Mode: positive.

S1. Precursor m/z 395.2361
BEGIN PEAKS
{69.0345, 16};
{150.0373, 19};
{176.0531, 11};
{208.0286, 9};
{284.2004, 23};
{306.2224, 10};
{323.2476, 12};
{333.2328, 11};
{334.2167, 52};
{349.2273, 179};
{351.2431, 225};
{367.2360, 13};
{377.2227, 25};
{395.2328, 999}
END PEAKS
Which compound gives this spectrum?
Ion formula probably C24H31N2O3+. Eluted at 37.4 min.
Fragment ions: 395.2328 C24H31N2O3+ precursor; 377.2227 C24H29N2O2+; 351.2431 C23H31N2O+; 349.2273 C23H29N2O+; 334.2167 C23H28NO+; 333.2328 C23H29N2+; 323.2476 C22H31N2+; 306.2224 C22H28N+; 284.2004 C19H26NO+; 69.0345 C4H5O+

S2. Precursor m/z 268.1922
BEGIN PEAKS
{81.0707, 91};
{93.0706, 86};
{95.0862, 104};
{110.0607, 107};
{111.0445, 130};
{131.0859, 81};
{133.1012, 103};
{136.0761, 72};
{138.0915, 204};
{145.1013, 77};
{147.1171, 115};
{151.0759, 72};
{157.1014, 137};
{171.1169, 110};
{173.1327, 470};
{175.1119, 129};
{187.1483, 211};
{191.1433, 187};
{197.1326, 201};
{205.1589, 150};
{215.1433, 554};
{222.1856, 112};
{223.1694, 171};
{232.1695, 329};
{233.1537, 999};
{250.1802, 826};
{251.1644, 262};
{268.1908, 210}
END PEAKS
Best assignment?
C15H26NO3+; most likely C15H25NO3 as [M+H]+. No structure assigned. Eluted at 37.4 min.
Fragment ions: 268.1908 C15H26NO3+ precursor; 251.1644 C15H23O3+; 250.1802 C15H24NO2+; 233.1537 C15H21O2+; 232.1695 C15H22NO+; 223.1694 C14H23O2+; 222.1856 C14H24NO+; 215.1433 C15H19O+; 205.1589 C14H21O+; 197.1326 C15H17+; 191.1433 C13H19O+; 187.1483 C14H19+; 175.1119 C12H15O+; 173.1327 C13H17+; 171.1169 C13H15+; 157.1014 C12H13+; 151.0759 C9H11O2+; 147.1171 C11H15+; 145.1013 C11H13+; 138.0915 C8H12NO+; 136.0761 C8H10NO+; 133.1012 C10H13+; 131.0859 C10H11+; 111.0445 C6H7O2+; 110.0607 C6H8NO+; 95.0862 C7H11+; 93.0706 C7H9+; 81.0707 C6H9+

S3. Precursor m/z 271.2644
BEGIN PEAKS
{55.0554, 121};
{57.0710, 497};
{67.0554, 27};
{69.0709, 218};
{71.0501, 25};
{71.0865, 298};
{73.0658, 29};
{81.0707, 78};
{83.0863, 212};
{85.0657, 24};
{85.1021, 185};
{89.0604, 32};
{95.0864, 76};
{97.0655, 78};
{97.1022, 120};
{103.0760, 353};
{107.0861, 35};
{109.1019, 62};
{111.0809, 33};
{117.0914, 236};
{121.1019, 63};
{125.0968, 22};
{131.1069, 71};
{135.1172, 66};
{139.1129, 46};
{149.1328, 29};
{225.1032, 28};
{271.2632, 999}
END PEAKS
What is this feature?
C17H35O2+; most likely C17H34O2 as [M+H]+. No structure assigned. Class: Fatty Acyls. Eluted at 37.4 min.
Structure candidates for C17H34O2 [M+H]+, most likely first: 38% Methyl hexadecanoate, CCCCCCCCCCCCCCCC(=O)OC; 62% something else
Fragment ions: 271.2632 C17H35O2+ precursor; 149.1328 C11H17+; 139.1129 C9H15O+; 135.1172 C10H15+; 131.1069 C7H15O2+; 125.0968 C8H13O+; 121.1019 C9H13+; 117.0914 C6H13O2+; 111.0809 C7H11O+; 109.1019 C8H13+; 107.0861 C8H11+; 103.0760 C5H11O2+; 97.1022 C7H13+; 97.0655 C6H9O+; 95.0864 C7H11+; 85.1021 C6H13+; 85.0657 C5H9O+; 83.0863 C6H11+; 81.0707 C6H9+; 73.0658 C4H9O+; 71.0865 C5H11+; 71.0501 C4H7O+; 69.0709 C5H9+; 67.0554 C5H7+; 57.0710 C4H9+

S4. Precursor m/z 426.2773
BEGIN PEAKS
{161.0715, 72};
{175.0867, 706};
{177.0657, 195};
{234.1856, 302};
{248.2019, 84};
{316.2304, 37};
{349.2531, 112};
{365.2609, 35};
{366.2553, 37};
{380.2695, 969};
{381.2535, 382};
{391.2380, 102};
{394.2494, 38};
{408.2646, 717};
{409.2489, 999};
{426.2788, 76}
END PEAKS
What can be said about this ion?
The ion is C25H36N3O3+. Eluted at 37.4 min.
Fragment ions: 426.2788 C25H36N3O3+ precursor; 409.2489 C25H33N2O3+; 408.2646 C25H34N3O2+; 391.2380 C25H31N2O2+; 381.2535 C24H33N2O2+; 380.2695 C24H34N3O+; 248.2019 C16H26NO+; 234.1856 C15H24NO+; 177.0657 C9H9N2O2+; 175.0867 C10H11N2O+; 161.0715 C9H9N2O+

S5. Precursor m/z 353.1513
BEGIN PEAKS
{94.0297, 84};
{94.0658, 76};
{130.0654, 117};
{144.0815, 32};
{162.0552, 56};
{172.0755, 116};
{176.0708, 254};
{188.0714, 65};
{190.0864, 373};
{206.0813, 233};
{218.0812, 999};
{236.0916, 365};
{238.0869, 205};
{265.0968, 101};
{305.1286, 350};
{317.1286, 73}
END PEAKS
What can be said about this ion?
C20H21N2O4+; most likely C20H20N2O4 as [M+H]+. No structure assigned. Eluted at 37.4 min.
Fragment ions: 317.1286 C20H17N2O2+; 305.1286 C19H17N2O2+; 265.0968 C16H13N2O2+; 238.0869 C15H12NO2+; 236.0916 C12H14NO4+; 218.0812 C12H12NO3+; 206.0813 C11H12NO3+; 190.0864 C11H12NO2+; 188.0714 C11H10NO2+; 176.0708 C10H10NO2+; 172.0755 C11H10NO+; 162.0552 C9H8NO2+; 130.0654 C9H8N+; 94.0658 C6H8N+; 94.0297 C5H4NO+

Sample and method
Species: Streptomyces coelicolor
Acquired on: Diones UltiMate 3000
Preparation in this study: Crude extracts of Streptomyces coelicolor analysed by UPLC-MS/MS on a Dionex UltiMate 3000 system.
Title: Streptomyces data August 2019
